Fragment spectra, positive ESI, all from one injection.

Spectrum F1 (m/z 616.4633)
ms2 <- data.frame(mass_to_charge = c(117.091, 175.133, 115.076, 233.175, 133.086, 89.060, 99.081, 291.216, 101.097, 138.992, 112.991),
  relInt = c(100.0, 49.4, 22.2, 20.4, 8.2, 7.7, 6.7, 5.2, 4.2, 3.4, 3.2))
[M+NH4]+ of C30H62O11: PPG (10), CC(O)COC(C)COC(C)COC(C)COC(C)COC(C)COC(C)COC(C)COC(C)COC(C)CO, or an isomer much like it. Class: Organooxygen compounds. RT 545 s.
Peak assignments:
89.060 = C4H9O2+
99.081 = C6H11O+
101.097 = C6H13O+
115.076 = C6H11O2+
117.091 = C6H13O2+
133.086 = C6H13O3+
175.133 = C9H19O3+
233.175 = C12H25O4+
Possible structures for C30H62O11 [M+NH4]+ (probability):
PPG (10), CC(O)COC(C)COC(C)COC(C)COC(C)COC(C)COC(C)COC(C)COC(C)COC(C)CO: 0.47
CC(O)COC(C)COC(C)COC(C)COC(C)COCC(C)OCC(C)OCC(C)OCC(C)OCC(C)O: 0.10
not listed: 0.43

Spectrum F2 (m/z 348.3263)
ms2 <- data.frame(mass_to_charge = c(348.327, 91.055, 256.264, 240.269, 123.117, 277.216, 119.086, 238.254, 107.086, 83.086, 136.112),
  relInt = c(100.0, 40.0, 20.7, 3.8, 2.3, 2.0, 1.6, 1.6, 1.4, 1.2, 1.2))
Ion formula C23H42NO+; adduct and structure open. Class: Benzene and substituted derivatives. RT 546 s.
Peak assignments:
91.055 = C7H7+
123.117 = C9H15+
240.269 = C16H34N+
256.264 = C16H34NO+ (loss of C7H8)
348.327 = C23H42NO+ precursor

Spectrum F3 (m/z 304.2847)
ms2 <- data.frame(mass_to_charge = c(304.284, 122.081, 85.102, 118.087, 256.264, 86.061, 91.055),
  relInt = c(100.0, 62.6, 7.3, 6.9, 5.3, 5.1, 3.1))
Ion formula C17H38NO3+; adduct and structure open. Class: Organonitrogen compounds. RT 547 s.
Peak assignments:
85.102 = C6H13+
86.061 = C4H8NO+
91.055 = C7H7+
118.087 = C5H12NO2+
122.081 = C4H12NO3+
256.264 = C16H34NO+ (loss of CH4O2)
304.284 = C17H38NO3+ precursor

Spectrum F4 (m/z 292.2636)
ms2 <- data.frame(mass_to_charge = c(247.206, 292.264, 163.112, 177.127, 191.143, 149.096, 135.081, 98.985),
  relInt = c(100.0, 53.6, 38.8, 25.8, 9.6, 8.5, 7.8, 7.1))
Ion formula C19H34NO+; adduct and structure open. Class: Benzene and substituted derivatives. RT 552 s.
Peak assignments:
135.081 = C9H11O+
149.096 = C10H13O+
163.112 = C11H15O+
177.127 = C12H17O+
191.143 = C13H19O+
247.206 = C17H27O+ (loss of C2H7N)
292.264 = C19H34NO+ precursor

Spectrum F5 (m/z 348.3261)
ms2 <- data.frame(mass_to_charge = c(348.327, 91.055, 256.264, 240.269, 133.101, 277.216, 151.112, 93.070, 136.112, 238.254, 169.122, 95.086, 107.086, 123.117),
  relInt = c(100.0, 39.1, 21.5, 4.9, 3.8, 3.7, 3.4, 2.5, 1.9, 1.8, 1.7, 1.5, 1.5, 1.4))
Ion formula C23H42NO+; adduct and structure open. RT 553 s.
Peak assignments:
91.055 = C7H7+
93.070 = C7H9+
133.101 = C10H13+
136.112 = C9H14N+
151.112 = C10H15O+
238.254 = C16H32N+
240.269 = C16H34N+
256.264 = C16H34NO+ (loss of C7H8)
348.327 = C23H42NO+ precursor

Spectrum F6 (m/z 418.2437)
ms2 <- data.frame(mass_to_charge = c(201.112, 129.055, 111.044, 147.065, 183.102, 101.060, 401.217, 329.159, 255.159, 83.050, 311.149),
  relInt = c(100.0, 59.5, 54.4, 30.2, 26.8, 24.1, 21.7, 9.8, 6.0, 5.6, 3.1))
Ion formula C20H36NO8+; adduct and structure open. RT 555 s.
Peak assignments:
83.050 = C5H7O+
101.060 = C5H9O2+
111.044 = C6H7O2+
129.055 = C6H9O3+
147.065 = C6H11O4+
183.102 = C10H15O3+
201.112 = C10H17O4+
255.159 = C14H23O4+

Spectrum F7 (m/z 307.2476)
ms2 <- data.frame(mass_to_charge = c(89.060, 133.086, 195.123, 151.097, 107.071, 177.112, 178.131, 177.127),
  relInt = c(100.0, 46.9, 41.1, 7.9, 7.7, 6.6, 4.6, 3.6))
Ion formula C16H35O5+; adduct and structure open. Class: Organooxygen compounds. RT 559 s.
Peak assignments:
89.060 = C4H9O2+
107.071 = C4H11O3+
133.086 = C6H13O3+
151.097 = C6H15O4+
177.112 = C8H17O4+
195.123 = C8H19O5+

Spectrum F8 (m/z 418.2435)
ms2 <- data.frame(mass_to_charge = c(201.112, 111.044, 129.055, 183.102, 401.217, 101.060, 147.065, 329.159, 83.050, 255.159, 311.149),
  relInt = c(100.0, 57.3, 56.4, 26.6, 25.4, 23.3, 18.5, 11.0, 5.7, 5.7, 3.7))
Ion formula C20H36NO8+; adduct and structure open. RT 561 s.
Peak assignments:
83.050 = C5H7O+
101.060 = C5H9O2+
111.044 = C6H7O2+
129.055 = C6H9O3+
147.065 = C6H11O4+
183.102 = C10H15O3+
201.112 = C10H17O4+

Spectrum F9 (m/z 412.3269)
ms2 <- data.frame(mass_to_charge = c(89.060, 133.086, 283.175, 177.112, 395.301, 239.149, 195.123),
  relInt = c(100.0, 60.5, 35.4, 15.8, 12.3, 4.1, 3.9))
C20H46NO7+; most likely C20H42O7 as [M+NH4]+. No structure assigned. Class: Organooxygen compounds. RT 562 s.
Peak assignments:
89.060 = C4H9O2+
133.086 = C6H13O3+
177.112 = C8H17O4+
239.149 = C10H23O6+
283.175 = C12H27O7+
395.301 = C20H43O7+ (loss of NH3)
Possible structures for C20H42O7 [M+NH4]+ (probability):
CCCCCCCCOCCOCCOCCOCCOCCOCCO: 0.38
CCCCC(CC)COCCOCCOCCOCCOCCOCCO: 0.04
not listed: 0.58

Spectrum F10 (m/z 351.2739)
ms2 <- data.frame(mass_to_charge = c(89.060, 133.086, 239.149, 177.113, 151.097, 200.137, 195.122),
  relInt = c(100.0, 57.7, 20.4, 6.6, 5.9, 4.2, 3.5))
C18H39O6+; most likely C18H38O6 as [M+H]+. No structure assigned. Class: Organooxygen compounds. RT 563 s.
Peak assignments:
89.060 = C4H9O2+
133.086 = C6H13O3+
151.097 = C6H15O4+
177.113 = C8H17O4+
239.149 = C10H23O6+
Possible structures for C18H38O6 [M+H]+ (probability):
3,6,9,12,15-Pentaoxatricosan-1-ol, CCCCCCCCOCCOCCOCCOCCOCCO: 0.50
CCCCCC(CC)OCCOCCOCCOCCOCCO: 0.04
not listed: 0.46

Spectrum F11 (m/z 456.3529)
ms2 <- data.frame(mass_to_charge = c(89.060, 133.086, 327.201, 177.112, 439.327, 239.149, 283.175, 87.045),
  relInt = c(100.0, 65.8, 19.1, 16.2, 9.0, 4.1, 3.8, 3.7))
C22H50NO8+; most likely C22H46O8 as [M+NH4]+. No structure assigned. Class: Organooxygen compounds. RT 564 s.
Peak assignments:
89.060 = C4H9O2+
133.086 = C6H13O3+
177.112 = C8H17O4+
239.149 = C10H23O6+
327.201 = C14H31O8+
Possible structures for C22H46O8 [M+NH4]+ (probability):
CCCCCCCCOCCOCCOCCOCCOCCOCCOCCO: 0.47
CCCCC(CC)COCCOCCOCCOCCOCCOCCOCCO: 0.09
not listed: 0.44

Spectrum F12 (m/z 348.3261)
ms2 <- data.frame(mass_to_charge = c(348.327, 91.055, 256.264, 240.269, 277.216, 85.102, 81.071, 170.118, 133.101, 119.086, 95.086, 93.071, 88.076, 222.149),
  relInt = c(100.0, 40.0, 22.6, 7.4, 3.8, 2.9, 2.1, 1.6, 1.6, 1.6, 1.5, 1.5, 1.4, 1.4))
Ion formula C23H42NO+; adduct and structure open. Class: Benzene and substituted derivatives. RT 564 s.
Peak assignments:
81.071 = C6H9+
85.102 = C6H13+
91.055 = C7H7+
240.269 = C16H34N+
256.264 = C16H34NO+ (loss of C7H8)
348.327 = C23H42NO+ precursor

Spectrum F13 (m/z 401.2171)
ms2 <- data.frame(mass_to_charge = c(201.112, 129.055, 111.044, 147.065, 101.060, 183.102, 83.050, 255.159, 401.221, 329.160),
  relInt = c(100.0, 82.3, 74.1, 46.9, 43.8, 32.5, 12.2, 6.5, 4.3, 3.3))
Ion formula C20H33O8+; adduct and structure open. Class: Carboxylic acids and derivatives. RT 565 s.
Peak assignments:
83.050 = C5H7O+
101.060 = C5H9O2+
111.044 = C6H7O2+
129.055 = C6H9O3+
147.065 = C6H11O4+
183.102 = C10H15O3+
201.112 = C10H17O4+
255.159 = C14H23O4+
401.221 = C20H33O8+ precursor

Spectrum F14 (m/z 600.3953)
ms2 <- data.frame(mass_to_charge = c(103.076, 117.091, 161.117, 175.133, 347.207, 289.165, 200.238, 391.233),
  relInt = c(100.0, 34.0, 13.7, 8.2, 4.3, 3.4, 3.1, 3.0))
C28H58NO12+; most likely C28H54O12 as [M+NH4]+. No structure assigned. Class: Organooxygen compounds. RT 567 s.
Peak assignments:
103.076 = C5H11O2+
117.091 = C6H13O2+
161.117 = C8H17O3+
175.133 = C9H19O3+

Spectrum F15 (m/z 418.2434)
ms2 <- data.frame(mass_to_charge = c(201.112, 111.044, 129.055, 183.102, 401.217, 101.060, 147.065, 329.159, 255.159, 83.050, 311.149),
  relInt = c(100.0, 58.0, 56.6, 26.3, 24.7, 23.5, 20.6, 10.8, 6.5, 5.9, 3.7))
Ion formula C20H36NO8+; adduct and structure open. RT 567 s.
Peak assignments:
83.050 = C5H7O+
101.060 = C5H9O2+
111.044 = C6H7O2+
129.055 = C6H9O3+
147.065 = C6H11O4+
183.102 = C10H15O3+
201.112 = C10H17O4+

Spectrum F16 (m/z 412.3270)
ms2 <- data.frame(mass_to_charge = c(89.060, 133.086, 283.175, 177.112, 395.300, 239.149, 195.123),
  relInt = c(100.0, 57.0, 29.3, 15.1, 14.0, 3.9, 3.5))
C20H46NO7+; most likely C20H42O7 as [M+NH4]+. No structure assigned. Class: Organooxygen compounds. RT 568 s.
Peak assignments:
89.060 = C4H9O2+
133.086 = C6H13O3+
177.112 = C8H17O4+
283.175 = C12H27O7+
395.300 = C20H43O7+ (loss of NH3)
Possible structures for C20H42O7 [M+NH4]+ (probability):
CCCCCCCCOCCOCCOCCOCCOCCOCCO: 0.38
CCCCC(CC)COCCOCCOCCOCCOCCOCCO: 0.04
not listed: 0.58

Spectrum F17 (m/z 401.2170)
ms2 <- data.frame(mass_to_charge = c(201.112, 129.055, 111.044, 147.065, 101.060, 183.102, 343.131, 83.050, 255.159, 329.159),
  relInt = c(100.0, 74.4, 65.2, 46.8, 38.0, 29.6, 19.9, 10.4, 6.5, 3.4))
Ion formula C20H33O8+; adduct and structure open. Class: Carboxylic acids and derivatives. RT 571 s.
Peak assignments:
83.050 = C5H7O+
101.060 = C5H9O2+
111.044 = C6H7O2+
129.055 = C6H9O3+
147.065 = C6H11O4+
183.102 = C10H15O3+
201.112 = C10H17O4+
255.159 = C14H23O4+

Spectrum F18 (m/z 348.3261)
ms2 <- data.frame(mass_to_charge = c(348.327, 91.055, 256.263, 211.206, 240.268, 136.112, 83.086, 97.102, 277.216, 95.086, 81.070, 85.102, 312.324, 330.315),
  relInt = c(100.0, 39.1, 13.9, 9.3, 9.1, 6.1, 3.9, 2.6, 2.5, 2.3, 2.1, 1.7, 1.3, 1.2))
Ion formula C23H42NO+; adduct and structure open. Class: Benzene and substituted derivatives. RT 572 s.
Peak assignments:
81.070 = C6H9+
83.086 = C6H11+
85.102 = C6H13+
91.055 = C7H7+
95.086 = C7H11+
97.102 = C7H13+
136.112 = C9H14N+
211.206 = C14H27O+
240.268 = C16H34N+
256.263 = C16H34NO+ (loss of C7H8)
348.327 = C23H42NO+ precursor
Possible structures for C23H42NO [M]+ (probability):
CCCCCCCCCCCCCC(O)[N+](C)(C)Cc1ccccc1 (in silico): 0.05
benzyl-(1-hydroxytetradecan-2-yl)-dimethylazanium, CCCCCCCCCCCCC(CO)[N+](C)(C)Cc1ccccc1: 0.03
CCCCCCCCCCC(O)CCC[N+](C)(C)Cc1ccccc1 (in silico): 0.03
CCCCCCCCCCCCC(O)C[N+](C)(C)Cc1ccccc1 (in silico): 0.03
not listed: 0.86

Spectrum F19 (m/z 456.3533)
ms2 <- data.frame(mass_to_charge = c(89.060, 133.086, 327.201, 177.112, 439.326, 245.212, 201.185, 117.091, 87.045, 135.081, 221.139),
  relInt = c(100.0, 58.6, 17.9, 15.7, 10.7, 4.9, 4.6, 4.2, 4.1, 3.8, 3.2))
C22H50NO8+; most likely C22H46O8 as [M+NH4]+. No structure assigned. Class: Organooxygen compounds. RT 576 s.
Peak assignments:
87.045 = C4H7O2+
89.060 = C4H9O2+
117.091 = C6H13O2+
133.086 = C6H13O3+
177.112 = C8H17O4+
201.185 = C12H25O2+
245.212 = C14H29O3+
Possible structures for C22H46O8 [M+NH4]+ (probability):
CCCCCCCCOCCOCCOCCOCCOCCOCCOCCO: 0.50
CCCCC(CC)COCCOCCOCCOCCOCCOCCOCCO: 0.07
not listed: 0.43

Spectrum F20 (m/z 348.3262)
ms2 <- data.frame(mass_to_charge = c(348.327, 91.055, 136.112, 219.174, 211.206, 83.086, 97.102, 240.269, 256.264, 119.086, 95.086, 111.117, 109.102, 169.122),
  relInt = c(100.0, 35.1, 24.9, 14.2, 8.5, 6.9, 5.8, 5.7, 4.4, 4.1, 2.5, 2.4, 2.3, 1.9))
Ion formula C23H42NO+; adduct and structure open. Class: Benzene and substituted derivatives. RT 586 s.
Peak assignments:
83.086 = C6H11+
91.055 = C7H7+
95.086 = C7H11+
97.102 = C7H13+
109.102 = C8H13+
111.117 = C8H15+
119.086 = C9H11+
136.112 = C9H14N+
211.206 = C14H27O+
219.174 = C15H23O+
240.269 = C16H34N+
256.264 = C16H34NO+ (loss of C7H8)
348.327 = C23H42NO+ precursor

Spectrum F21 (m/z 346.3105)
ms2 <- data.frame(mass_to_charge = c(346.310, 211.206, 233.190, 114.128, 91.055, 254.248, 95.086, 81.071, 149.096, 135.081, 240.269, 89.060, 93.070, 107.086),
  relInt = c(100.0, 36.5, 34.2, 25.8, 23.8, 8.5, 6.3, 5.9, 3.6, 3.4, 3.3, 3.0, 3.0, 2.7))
Ion formula C23H40NO+; adduct and structure open. RT 586 s.
Peak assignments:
81.071 = C6H9+
91.055 = C7H7+
93.070 = C7H9+
95.086 = C7H11+
107.086 = C8H11+
114.128 = C7H16N+
135.081 = C9H11O+
149.096 = C10H13O+
211.206 = C14H27O+
233.190 = C16H25O+
240.269 = C16H34N+
254.248 = C16H32NO+ (loss of C7H8)
346.310 = C23H40NO+ precursor
Possible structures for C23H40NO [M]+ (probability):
CCCCCCCCCC(=O)CCCC[N+](C)(C)Cc1ccccc1 (in silico): 0.12
not listed: 0.88

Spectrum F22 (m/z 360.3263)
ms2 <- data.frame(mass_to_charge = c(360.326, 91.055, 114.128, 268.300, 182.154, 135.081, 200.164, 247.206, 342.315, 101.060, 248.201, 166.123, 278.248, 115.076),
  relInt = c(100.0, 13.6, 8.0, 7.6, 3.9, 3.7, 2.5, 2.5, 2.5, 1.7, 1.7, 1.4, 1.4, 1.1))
Tentative composition C24H42NO+. RT 588 s.
Peak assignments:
91.055 = C7H7+
114.128 = C7H16N+
135.081 = C9H11O+
166.123 = C10H16NO+
182.154 = C11H20NO+
247.206 = C17H27O+
268.300 = C18H38N+ (loss of C6H4O)
360.326 = C24H42NO+ precursor
Possible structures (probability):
CCCCCCCCCCCCCCCCNCCc1ccc(O)c(O)c1 as [M+H-H2O]+: 0.20
N-Benzylheptadecanamide, CCCCCCCCCCCCCCCCC(=O)NCc1ccccc1 as [M+H]+: 0.08
not listed: 0.72

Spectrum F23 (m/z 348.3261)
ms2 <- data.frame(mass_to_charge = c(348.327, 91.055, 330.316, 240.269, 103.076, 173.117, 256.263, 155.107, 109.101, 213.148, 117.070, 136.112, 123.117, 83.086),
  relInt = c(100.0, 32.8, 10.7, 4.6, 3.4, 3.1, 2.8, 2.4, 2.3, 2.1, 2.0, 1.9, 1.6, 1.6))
Ion formula C23H42NO+; adduct and structure open. Class: Benzene and substituted derivatives. RT 596 s.
Peak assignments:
83.086 = C6H11+
91.055 = C7H7+
109.101 = C8H13+
117.070 = C9H9+
123.117 = C9H15+
136.112 = C9H14N+
240.269 = C16H34N+
348.327 = C23H42NO+ precursor

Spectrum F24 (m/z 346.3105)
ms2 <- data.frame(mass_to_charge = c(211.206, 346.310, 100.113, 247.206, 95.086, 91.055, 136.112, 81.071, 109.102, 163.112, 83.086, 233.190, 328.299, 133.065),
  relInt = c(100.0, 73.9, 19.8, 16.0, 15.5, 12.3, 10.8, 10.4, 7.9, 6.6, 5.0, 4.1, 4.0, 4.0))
C23H40NO+; most likely C23H40NO as [M]+. No structure assigned. Class: Benzene and substituted derivatives. RT 597 s.
Peak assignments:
81.071 = C6H9+
83.086 = C6H11+
91.055 = C7H7+
95.086 = C7H11+
100.113 = C6H14N+
109.102 = C8H13+
136.112 = C9H14N+
163.112 = C11H15O+
211.206 = C14H27O+
233.190 = C16H25O+
247.206 = C17H27O+ (loss of C6H13N)
346.310 = C23H40NO+ precursor
Possible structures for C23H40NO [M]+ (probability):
CCCCCCCCCCC(=O)CCC[N+](C)(C)Cc1ccccc1 (in silico): 0.17
not listed: 0.83

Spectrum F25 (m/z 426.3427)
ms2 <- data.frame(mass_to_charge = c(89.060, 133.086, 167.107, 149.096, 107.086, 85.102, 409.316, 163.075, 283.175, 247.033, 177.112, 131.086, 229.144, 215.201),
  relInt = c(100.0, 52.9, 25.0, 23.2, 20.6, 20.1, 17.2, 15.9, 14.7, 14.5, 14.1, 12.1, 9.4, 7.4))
C21H48NO7+; most likely C21H44O7 as [M+NH4]+. No structure assigned. Class: Organooxygen compounds. RT 599 s.
Peak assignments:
85.102 = C6H13+
89.060 = C4H9O2+
107.086 = C8H11+
131.086 = C10H11+
133.086 = C6H13O3+
149.096 = C10H13O+
163.075 = C10H11O2+
167.107 = C10H15O2+
177.112 = C8H17O4+
215.201 = C13H27O2+
229.144 = C12H21O4+
Possible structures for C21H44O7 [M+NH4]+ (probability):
CCCCCCCCCOCCOCCOCCOCCOCCOCCO: 0.18
not listed: 0.82

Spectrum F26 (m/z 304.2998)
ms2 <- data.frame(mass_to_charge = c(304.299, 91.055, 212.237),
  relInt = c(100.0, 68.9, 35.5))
Ion formula C21H38N+; adduct and structure open. Class: Benzene and substituted derivatives. RT 603 s.
Peak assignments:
91.055 = C7H7+
304.299 = C21H38N+ precursor

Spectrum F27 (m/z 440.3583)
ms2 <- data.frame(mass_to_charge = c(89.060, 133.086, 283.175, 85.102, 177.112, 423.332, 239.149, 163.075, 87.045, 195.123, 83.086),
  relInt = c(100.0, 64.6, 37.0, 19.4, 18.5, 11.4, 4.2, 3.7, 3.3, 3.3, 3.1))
C22H50NO7+; most likely C22H46O7 as [M+NH4]+. No structure assigned. Class: Organooxygen compounds. RT 607 s.
Peak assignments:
85.102 = C6H13+
89.060 = C4H9O2+
133.086 = C6H13O3+
177.112 = C8H17O4+
239.149 = C10H23O6+
423.332 = C22H47O7+ (loss of NH3)
Possible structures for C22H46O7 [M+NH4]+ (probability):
CCCCCCCCCCOCCOCCOCCOCCOCCOCCO: 0.45
CC(C)CCCCCCCOCCOCCOCCOCCOCCOCCO: 0.06
not listed: 0.49

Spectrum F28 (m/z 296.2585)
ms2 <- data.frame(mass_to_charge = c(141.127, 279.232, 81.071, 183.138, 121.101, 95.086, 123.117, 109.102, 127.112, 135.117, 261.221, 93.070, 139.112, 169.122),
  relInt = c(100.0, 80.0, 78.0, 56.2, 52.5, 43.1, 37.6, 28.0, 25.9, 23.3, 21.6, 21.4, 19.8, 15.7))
Ion formula C18H34NO2+; adduct and structure open. RT 609 s.
Peak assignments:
81.071 = C6H9+
93.070 = C7H9+
95.086 = C7H11+
109.102 = C8H13+
121.101 = C9H13+
123.117 = C9H15+
127.112 = C8H15O+
135.117 = C10H15+
139.112 = C9H15O+
141.127 = C9H17O+
169.122 = C10H17O2+
183.138 = C11H19O2+
261.221 = C18H29O+ (loss of H2O + NH3)

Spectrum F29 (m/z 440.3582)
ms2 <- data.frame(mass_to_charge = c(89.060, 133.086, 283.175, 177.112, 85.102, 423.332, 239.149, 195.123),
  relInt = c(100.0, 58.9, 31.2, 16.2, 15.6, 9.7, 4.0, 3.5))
C22H50NO7+; most likely C22H46O7 as [M+NH4]+. No structure assigned. Class: Organooxygen compounds. RT 613 s.
Peak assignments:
85.102 = C6H13+
89.060 = C4H9O2+
133.086 = C6H13O3+
177.112 = C8H17O4+
239.149 = C10H23O6+
283.175 = C12H27O7+
Possible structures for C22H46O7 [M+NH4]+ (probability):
CCCCCCCCCCOCCOCCOCCOCCOCCOCCO: 0.45
CC(C)CCCCCCCOCCOCCOCCOCCOCCOCCO: 0.06
not listed: 0.49

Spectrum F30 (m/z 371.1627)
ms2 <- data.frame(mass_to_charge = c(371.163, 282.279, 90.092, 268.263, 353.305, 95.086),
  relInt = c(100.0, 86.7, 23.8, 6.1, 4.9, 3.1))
No annotation. RT 615 s.

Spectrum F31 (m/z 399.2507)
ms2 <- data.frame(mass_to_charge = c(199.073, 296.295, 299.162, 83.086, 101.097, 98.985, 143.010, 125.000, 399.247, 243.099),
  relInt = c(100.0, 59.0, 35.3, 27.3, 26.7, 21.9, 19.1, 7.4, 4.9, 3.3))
C18H39O7P, seen as [M+H]+; assigned to Tri(butoxyethyl)phosphate, CCCCOCCOP(=O)(OCCOCCCC)OCCOCCCC. Class: Organic phosphoric acids and derivatives. RT 619 s.
Peak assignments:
83.086 = C6H11+
98.985 = H4O4P+
101.097 = C6H13O+ from *CCOCCCC
125.000 = C2H6O4P+
143.010 = C2H8O5P+
199.073 = C6H16O5P+
299.162 = C12H28O6P+ from *OP(=O)(OCCOCCCC)OCCOCCCC
Possible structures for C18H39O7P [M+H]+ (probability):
Tri(butoxyethyl)phosphate, CCCCOCCOP(=O)(OCCOCCCC)OCCOCCCC: 0.91
not listed: 0.09

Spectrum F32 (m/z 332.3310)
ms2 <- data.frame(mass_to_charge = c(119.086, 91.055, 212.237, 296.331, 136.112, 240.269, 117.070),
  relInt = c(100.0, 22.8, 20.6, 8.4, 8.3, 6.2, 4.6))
Unassigned. RT 622 s.

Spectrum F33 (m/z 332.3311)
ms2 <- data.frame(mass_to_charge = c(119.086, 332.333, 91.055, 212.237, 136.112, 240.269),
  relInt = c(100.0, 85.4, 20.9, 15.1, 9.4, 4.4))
Ion formula C23H42N+; adduct and structure open. Class: Benzene and substituted derivatives. RT 627 s.
Peak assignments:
91.055 = C7H7+
119.086 = C9H11+
136.112 = C9H14N+
212.237 = C14H30N+
240.269 = C16H34N+ (loss of C7H8)
332.333 = C23H42N+ precursor

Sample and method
MS platform: Q Exactive
Sample metadata: run type: blank
Title: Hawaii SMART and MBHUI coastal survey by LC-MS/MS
Keywords: DOM, Hawaii, Non-targeted LC-MS/MS
